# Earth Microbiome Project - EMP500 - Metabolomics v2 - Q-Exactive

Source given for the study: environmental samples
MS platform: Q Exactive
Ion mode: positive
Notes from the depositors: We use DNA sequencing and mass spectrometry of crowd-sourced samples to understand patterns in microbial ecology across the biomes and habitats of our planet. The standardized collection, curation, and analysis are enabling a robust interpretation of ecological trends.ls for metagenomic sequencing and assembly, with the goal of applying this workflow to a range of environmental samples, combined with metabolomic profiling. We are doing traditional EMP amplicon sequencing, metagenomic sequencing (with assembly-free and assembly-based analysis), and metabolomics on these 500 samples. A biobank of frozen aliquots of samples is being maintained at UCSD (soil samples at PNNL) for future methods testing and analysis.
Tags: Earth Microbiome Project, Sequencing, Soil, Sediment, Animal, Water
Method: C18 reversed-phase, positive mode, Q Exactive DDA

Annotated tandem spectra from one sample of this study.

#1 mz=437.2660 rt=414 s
69.0702 <19> "C5H9+";
81.0701 <18> "C6H9+";
95.0855 <14> "C7H11+";
107.0855 <9> "C8H11+";
109.1012 <15> "C8H13+";
119.0854 <7> "C9H11+";
121.0648 <11> "C8H9O+";
121.1011 <9>;
123.1168 <7> "C9H15+";
133.1012 <6>;
147.1169 <6> "C11H15+";
159.1170 <7> "C12H15+";
163.1119 <7> "C11H15O+";
259.1693 <20> "C17H23O2+ (C9H15NaO2 lost)";
271.1696 <7> "C18H23O2+ (C8H15NaO2 lost)";
313.2146 <29> "C19H30NaO2+ (C7H8O2 lost)";
327.2319 <22> "C22H31O2+ (C4H7NaO2 lost)";
437.2666 <100> "C26H38NaO4+ precursor"
Best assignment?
The ion is C26H38NaO4+. Another ion of the same compound would help confirm this.

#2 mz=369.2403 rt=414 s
67.0546 <7> "C5H7+";
69.0338 <6> "C4H5O+";
69.0702 <3> "C5H9+";
81.0701 <13> "C6H9+";
91.0542 <4> "C7H7+";
93.0700 <4> "C7H9+";
95.0856 <5> "C7H11+";
105.0699 <4> "C8H9+";
107.0855 <9> "C8H11+";
109.1012 <22> "C8H13+";
121.1013 <4>;
123.1168 <14> "C9H15+";
133.1012 <19>;
135.1166 <3>;
151.1118 <15> "C10H15O+";
169.1222 <3> "C10H17O2+";
183.1380 <3> "C11H19O2+ (C11H15NaO lost)";
369.2402 <100> "C22H34NaO3+ precursor"
Annotation?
Ion C22H34NaO3+, likely [M+Na]+ of C22H34O3; structure open.

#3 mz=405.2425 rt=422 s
81.0701 <15> "C6H9+";
93.0699 <13> "C7H9+";
95.0856 <19> "C7H11+";
107.0856 <18> "C8H11+";
109.1012 <14> "C8H13+";
119.0856 <16> "C9H11+";
133.1012 <13>;
145.1012 <14> "C11H13+";
153.0546 <73> "C8H9O3+";
157.1013 <19> "C12H13+";
159.1168 <14> "C12H15+";
167.0705 <16> "C9H11O3+";
171.1167 <13> "C13H15+";
193.0861 <18> "C11H13O3+";
197.1324 <20> "C15H17+";
199.1481 <31> "C15H19+";
253.1951 <19> "C19H25+ (C8H8O3 lost)";
405.2423 <100> "C27H33O3+ precursor"
Identity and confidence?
Best ion formula, uncertain: C27H33O3+.
